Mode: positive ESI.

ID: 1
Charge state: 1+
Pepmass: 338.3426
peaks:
338.3422,100 C22H44NO+ (precursor)
321.3175,13 C22H41O+
97.1007,9 C7H13+
128.1075,8 C7H14NO+
303.3049,8 C22H39+
322.3236,5
83.0840,4 C6H11+
111.1165,4 C8H15+
268.2679,4
81.0695,4 C6H9+
304.3103,3
149.1329,3 C11H17+
163.1469,3 C12H19+
135.1164,3 C10H15+
114.0912,3 C6H12NO+
125.0935,3
142.1223,3 C8H16NO+
247.2458,3
254.2462,3 C16H32NO+
177.1642,3 C13H21+
109.0970,3
121.1010,2 C9H13+
$$$$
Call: Ion C22H44NO+, likely [M+H]+ of C22H43NO; structure open. Class: Fatty Acyls. It comes off at 5.9 min.

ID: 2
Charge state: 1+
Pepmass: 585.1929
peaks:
293.0988,100
160.0607,35 C6H10NO4+
294.1019,12
132.0669,4
247.0935,3
295.1019,2
161.0663,2
$$$$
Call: Composition C20H33N4O16+; not identified further. Class: Carboxylic acids and derivatives. It comes off at 0.4 min.

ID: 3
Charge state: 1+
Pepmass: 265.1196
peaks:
130.0509,100 C5H8NO3+ (*C(CCC(N)=O)C(=O)O)
136.0744,28 C8H10NO+ (*NC(=O)Cc1ccccc1)
131.0554,19
147.0758,18 C5H11N2O3+ (*NC(CCC(N)=O)C(=O)O)
248.0897,13 C13H14NO4+
222.9683,11
159.0974,7
195.1367,7
249.0937,7
202.0844,6 C12H12NO2+
247.1103,5 C13H15N2O3+
219.1083,5
164.0829,5
$$$$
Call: C13H16N2O4, seen as [M+H]+; assigned to Phenylacetylglutamine, NC(=O)CCC(NC(=O)Cc1ccccc1)C(=O)O. Class: Carboxylic acids and derivatives. It comes off at 2.2 min.
Ranked candidates for C13H16N2O4 [M+H]+: Phenylacetylglutamine, NC(=O)CCC(NC(=O)Cc1ccccc1)C(=O)O 0.92; something else 0.08

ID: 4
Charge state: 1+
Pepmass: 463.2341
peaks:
287.2013,100 C19H27O2+
205.1232,40 C13H17O2+
191.1058,32 C12H15O2+
463.2310,24 C25H35O8+ (precursor)
141.0177,22 C6H5O4+
159.0276,19 C6H7O5+
288.2021,16
217.1181,11
163.0753,10 C10H11O2+
245.1544,9 C16H21O2+
166.0942,9
367.1400,8 C18H23O8+
206.1253,8
427.2179,6
285.1892,5
142.0213,5
421.2031,5
297.1887,5 C13H29O7+
218.1286,4
192.1120,4
149.1354,4
277.0400,4
$$$$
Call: Composition C25H35O8+; not identified further. It comes off at 3.8 min.

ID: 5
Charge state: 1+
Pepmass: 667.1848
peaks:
631.1644,100 C24H26F3N6O11+
667.1803,28 C24H30F3N6O13+ (precursor)
649.1745,20 C24H28F3N6O12+
629.1711,19
632.1628,19 C24H28F2N5O13+
663.1583,15
633.1745,14
641.2239,10
647.1619,9
571.1678,8
636.1710,8
562.4482,8
305.2458,8
590.1617,8
121.0104,8 C4H3F2O2+
603.1668,8 C23H26F3N6O10+
650.1624,8 C24H27F3N5O13+
604.1893,7
645.6003,7
446.0870,7
309.0189,7
617.4741,7
$$$$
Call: Formula C24H29F3N6O13 ([M+H]+), rings plus double bonds: 12. No structure assigned. It comes off at 5.7 min.

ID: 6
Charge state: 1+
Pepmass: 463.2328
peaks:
287.2002,100 C19H27O2+
463.2333,49 C25H35O8+ (precursor)
191.1067,44 C12H15O2+
205.1223,39 C13H17O2+
141.0194,22 C6H5O4+
288.2065,21
217.1217,13 C14H17O2+
159.0290,10 C6H7O5+
245.1559,9 C16H21O2+
285.1887,9
231.1386,6 C15H19O2+
206.1250,6
367.1427,5 C18H23O8+
445.2200,5 C25H33O7+
293.1889,4 C21H25O+
218.1234,4
103.0399,4 C4H7O3+
113.0231,4 C5H5O3+
427.2275,4
177.0423,4
297.1804,4
393.1640,3
$$$$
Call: Composition C25H35O8+; not identified further. It comes off at 3.8 min.

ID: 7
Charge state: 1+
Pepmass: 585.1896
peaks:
293.0992,100
160.0608,28 C6H10NO4+
294.1023,13
132.0657,5 C5H10NO3+
$$$$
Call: Composition C20H33N4O16+; not identified further. Class: Carboxylic acids and derivatives. It comes off at 0.4 min.

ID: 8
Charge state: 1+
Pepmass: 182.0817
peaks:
136.0755,100 C8H10NO+
165.0543,80 C9H9O3+
182.0821,49 C9H12NO3+ (precursor)
123.0438,20 C7H7O2+
119.0485,11 C8H7O+
166.0604,8
137.0780,8
147.0424,5 C9H7O2+
$$$$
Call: [M+H]+, C9H11NO3, NC(Cc1ccc(O)cc1)C(=O)O, Tyrosine [level 2] A positional isomer or stereoisomer could give the same spectrum. It comes off at 0.4 min.

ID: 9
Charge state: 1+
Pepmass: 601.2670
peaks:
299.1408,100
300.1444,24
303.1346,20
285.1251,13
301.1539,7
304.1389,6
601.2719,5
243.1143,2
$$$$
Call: Composition C33H37N4O7+; not identified further. Class: Tetrapyrroles and derivatives. It comes off at 3.6 min.

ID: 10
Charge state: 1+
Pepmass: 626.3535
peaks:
432.3131,100 C26H42NO4+
623.0310,89
414.2997,65 C26H40NO3+
450.3232,38 C26H44NO5+
624.0351,35
433.3156,34
415.3068,19 C23H43O6+
451.3213,17
339.2658,15 C24H35O+
591.3329,10
321.2539,9 C24H33+
559.0182,8
381.3033,6
399.3308,5
211.1486,5 C16H19+
434.3186,4
345.1444,4
608.3371,3
225.1727,3
453.1596,3
495.1299,3
590.3360,3
$$$$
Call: Ion C32H52NO11+, likely [M+H]+ of C32H51NO11; structure open. Class: Steroids and steroid derivatives. It comes off at 3.4 min.
Ranked candidates for C32H51NO11 [M+H]+: Glycochenodeoxycholic acid 3-glucuronide, CC(CCC(=O)NCC(=O)O)C1CCC2C3C(O)CC4CC(OC5OC(C(=O)O)C(O)C(O)C5O)CCC4(C)C3CCC12C 0.23; CC(CCC(=O)NCC(=O)O)C1CCC2C3CCC4CC(OC5OC(C(=O)O)C(O)C(O)C5O)CCC4(C)C3CC(O)C12C (in silico) 0.08; something else 0.69

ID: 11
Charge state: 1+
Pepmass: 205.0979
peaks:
188.0718,100 C11H10NO2+
146.0604,38 C9H8NO+
144.0807,12 C10H10N+
189.0759,8
205.0986,7 C11H13N2O2+ (precursor)
143.0726,5
147.0620,3
147.9357,3
145.0824,2
130.0665,2
118.0638,2
159.8222,2
130.0472,2
132.0781,2
$$$$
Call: Composition C11H13N2O2+; not identified further. Class: Indoles and derivatives. It comes off at 1.3 min.

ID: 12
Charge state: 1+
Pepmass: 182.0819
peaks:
136.0759,100 C8H10NO+
165.0557,85 C9H9O3+
182.0806,32 C9H12NO3+ (precursor)
147.0395,13
137.0804,9
123.0435,7 C7H7O2+
118.0672,5
119.0538,5
166.0600,3
148.0508,3
81.0316,3
120.0570,3
142.9641,2
$$$$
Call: C9H11NO3, seen as [M+H]+. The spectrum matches Tyrosine, c1cc(CC(N)C(=O)O)ccc1O (MSI level 2). It comes off at 0.4 min.

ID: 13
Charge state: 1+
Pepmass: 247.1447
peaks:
188.0691,100 C11H10NO2+
146.0591,23 C9H8NO+
189.0755,17
247.1481,15
118.0656,7 C8H8N+
170.0598,5 C11H8NO+
226.8747,4
124.0883,4
195.1248,3
143.0739,3
$$$$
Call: Composition C14H19N2O2+; not identified further. It comes off at 2.0 min.

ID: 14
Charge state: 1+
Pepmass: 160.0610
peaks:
160.0599,100 C6H10NO4+ (precursor)
132.0661,96 C5H10NO3+
114.0542,21 C5H8NO2+
88.0392,19 C3H6NO2+
102.0556,8 C4H8NO2+
101.0463,7
86.0591,5 C4H8NO+
104.0679,4
133.0648,3
$$$$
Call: Composition C6H10NO4+; not identified further. Possibly formed in the source. It comes off at 0.3 min.

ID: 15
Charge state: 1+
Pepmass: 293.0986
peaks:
160.0608,100 C6H10NO4+ (*CCN(CC(=O)O)CC(=O)O)
132.0652,33 C5H10NO3+
293.0995,33 C10H17N2O8+ (precursor)
161.0637,7
247.0932,4 C9H15N2O6+
133.0687,2
$$$$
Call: [M+H]+, C10H16N2O8, O=C(O)CN(CCN(CC(=O)O)CC(=O)O)CC(=O)O, EDTA [level 2]. It comes off at 0.3 min.

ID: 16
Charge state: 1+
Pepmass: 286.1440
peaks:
286.1447,100 C17H20NO3+ (precursor)
201.0550,71 C12H9O3+
202.0605,12
135.0453,12 C8H7O2+
173.0614,6 C11H9O2+
150.0920,4 C9H12NO+
84.0807,3 C5H10N+
112.0747,3 C6H10NO+
149.0631,2
143.0468,2
245.0755,2
86.0978,2 C5H12N+
203.0590,2
115.0547,2 C9H7+
82.9403,2
195.2092,2
260.9162,2
284.0287,2
151.1037,2
184.2090,2
159.0424,1 C10H7O2+
$$$$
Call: Level 3: C17H19NO3 | [M+H]+ | Piperine or isomer | O=C(C=CC=Cc1ccc2c(c1)OCO2)N1CCCCC1. Belongs to Alkaloids and derivatives. It comes off at 3.9 min.

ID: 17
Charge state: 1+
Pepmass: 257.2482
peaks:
257.2483,100 C16H33O2+ (precursor)
85.1000,17 C6H13+
89.0584,14
103.0750,11 C5H11O2+
97.1015,10 C7H13+
83.0851,9 C6H11+
99.1179,9 C7H15+
125.0967,8 C8H13O+
97.0651,8 C6H9O+
191.1629,8
95.0851,8 C7H11+
135.1040,8
153.1290,6
173.1593,5
101.0597,5 C5H9O2+
104.0788,5
83.0495,5 C5H7O+
117.0892,5 C6H13O2+
239.1710,4
235.8924,4
137.1598,4
82.0700,3
$$$$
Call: Composition C16H33O2+; not identified further. It comes off at 5.4 min.
Ranked candidates for C16H32O2 [M+H]+: Methyl pentadecanoate, CCCCCCCCCCCCCCC(=O)OC 0.30; Palmitic acid, CCCCCCCCCCCCCCCC(=O)O 0.06; Ethyl myristate, CCCCCCCCCCCCCC(=O)OCC 0.06; something else 0.58

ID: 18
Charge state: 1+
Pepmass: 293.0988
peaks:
160.0608,100 C6H10NO4+ (*CCN(CC(=O)O)CC(=O)O)
293.0995,34 C10H17N2O8+ (precursor)
132.0656,26 C5H10NO3+
161.0638,6
247.0933,4 C9H15N2O6+
114.0548,3 C5H8NO2+
$$$$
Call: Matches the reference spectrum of EDTA. Formula C10H16N2O8, ion [M+H]+, structure O=C(O)CN(CCN(CC(=O)O)CC(=O)O)CC(=O)O. (Carboxylic acids and derivatives). It comes off at 0.3 min.

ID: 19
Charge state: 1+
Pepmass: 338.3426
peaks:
338.3432,100 C22H44NO+ (precursor)
321.3185,20 C22H41O+
303.3034,15 C22H39+
97.0998,10 C7H13+
322.3153,6
83.0862,6 C6H11+
135.1156,5 C10H15+
114.0927,5 C6H12NO+
125.0954,5 C8H13O+
149.1349,5
100.0749,4 C5H10NO+
142.1210,4 C8H16NO+
123.1174,4 C9H15+
170.1545,4 C10H20NO+
109.1023,4 C8H13+
226.2097,4
137.1294,3
156.1377,3 C9H18NO+
125.1310,3 C9H17+
95.0857,3 C7H11+
184.1736,3
111.1181,2 C8H15+
$$$$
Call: Ion C22H44NO+, likely [M+H]+ of C22H43NO; structure open. Class: Fatty Acyls. It comes off at 5.9 min.

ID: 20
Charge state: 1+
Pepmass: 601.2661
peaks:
299.1400,100
300.1442,27
303.1361,25
301.1475,11
285.1236,8 C16H17N2O3+
601.2599,6 C33H37N4O7+ (precursor)
304.1356,6
387.3215,5
286.1254,4
301.1168,3
369.3165,3
302.1551,3
299.0726,2
$$$$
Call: Ion C33H37N4O7+, likely [M+H]+ of C33H36N4O7; structure open. It comes off at 3.6 min.

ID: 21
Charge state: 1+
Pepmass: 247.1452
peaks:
188.0708,100 C11H10NO2+
247.1433,36 C14H19N2O2+ (precursor)
189.0762,18
146.0594,16 C9H8NO+
187.9039,11
144.0806,9 C10H10N+
160.0750,9 C10H10NO+
170.0697,6
225.9833,5
243.0976,5
124.0879,5
$$$$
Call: Composition C14H19N2O2+; not identified further. It comes off at 2.0 min.

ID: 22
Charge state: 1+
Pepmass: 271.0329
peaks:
156.0117,100 C6H6NO2S+ (*S(=O)(=O)c1ccc(N)cc1)
271.0333,53 C9H11N4O2S2+ (precursor)
108.0441,10 C6H6NO+
157.0151,10
116.0273,4 C3H6N3S+
92.0492,3 C6H6N+ (*c1ccc(N)cc1)
158.0079,2 C6H8NS2+
$$$$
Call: Neutral formula C9H10N4O2S2 ([M+H]+); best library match sulfamethizole, SMILES Cc1nnc(NS(=O)(=O)c2ccc(N)cc2)s1. A positional isomer or stereoisomer could give the same spectrum. Belongs to Benzene and substituted derivatives. It comes off at 2.5 min.

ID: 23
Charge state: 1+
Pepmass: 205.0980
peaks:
188.0716,100 C11H10NO2+
146.0609,28 C9H8NO+
189.0742,14
205.0959,7 C11H13N2O2+ (precursor)
147.0614,6
159.0915,5 C10H11N2+
130.0655,4
170.0652,4
$$$$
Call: Composition C11H13N2O2+; not identified further. Class: Indoles and derivatives. It comes off at 1.3 min.

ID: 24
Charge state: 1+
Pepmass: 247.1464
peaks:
188.0706,100 C11H10NO2+
146.0616,22 C9H8NO+
189.0762,18
247.1432,15 C14H19N2O2+ (precursor)
144.0796,14 C10H10N+
188.9349,6
$$$$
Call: Composition C14H19N2O2+; not identified further. Class: Carboxylic acids and derivatives. It comes off at 2.0 min.

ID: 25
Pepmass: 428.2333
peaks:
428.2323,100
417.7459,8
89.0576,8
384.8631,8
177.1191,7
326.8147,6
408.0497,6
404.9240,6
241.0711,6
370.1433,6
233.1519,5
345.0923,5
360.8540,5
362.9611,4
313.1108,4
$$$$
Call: Unassigned. It comes off at 2.8 min.

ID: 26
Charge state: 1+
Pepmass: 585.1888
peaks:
293.0991,100
160.0599,24 C6H10NO4+
294.1019,16
295.1049,3
132.0655,2
$$$$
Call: Composition C20H33N4O16+; not identified further. It comes off at 0.3 min.

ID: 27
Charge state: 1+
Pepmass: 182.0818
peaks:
136.0756,100 C8H10NO+
165.0546,85 C9H9O3+
182.0821,47 C9H12NO3+ (precursor)
123.0429,28 C7H7O2+
147.0434,16 C9H7O2+
119.0487,10 C8H7O+
137.0792,4
124.0487,3
91.0539,2
$$$$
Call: Neutral formula C9H11NO3 ([M+H]+); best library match Tyrosine, SMILES NC(Cc1ccc(O)cc1)C(=O)O. Isomers are not excluded. (Organic acids and derivatives > Carboxylic acids and derivatives). It comes off at 0.4 min.

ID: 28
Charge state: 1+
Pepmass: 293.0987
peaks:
160.0607,100 C6H10NO4+ (*CCN(CC(=O)O)CC(=O)O)
293.0992,39 C10H17N2O8+ (precursor)
132.0650,29 C5H10NO3+
161.0643,6
247.0923,4 C9H15N2O6+
114.0544,2 C5H8NO2+
$$$$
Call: Neutral formula C10H16N2O8 ([M+H]+); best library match EDTA, SMILES O=C(O)CN(CCN(CC(=O)O)CC(=O)O)CC(=O)O. Class: Carboxylic acids and derivatives. It comes off at 0.3 min.

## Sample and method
Sample origin: Homo sapiens
Instrument: maXis
Preparation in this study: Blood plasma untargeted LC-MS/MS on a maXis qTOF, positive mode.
Sample: treatment: probe drugs (omeprazole, dextromethorphan, caffeine, midazolam); clinical group: before antibiotics; material: blood plasma; time: 060 min after dosing
Data set: INN - Drug Metabolism Blood
Keywords: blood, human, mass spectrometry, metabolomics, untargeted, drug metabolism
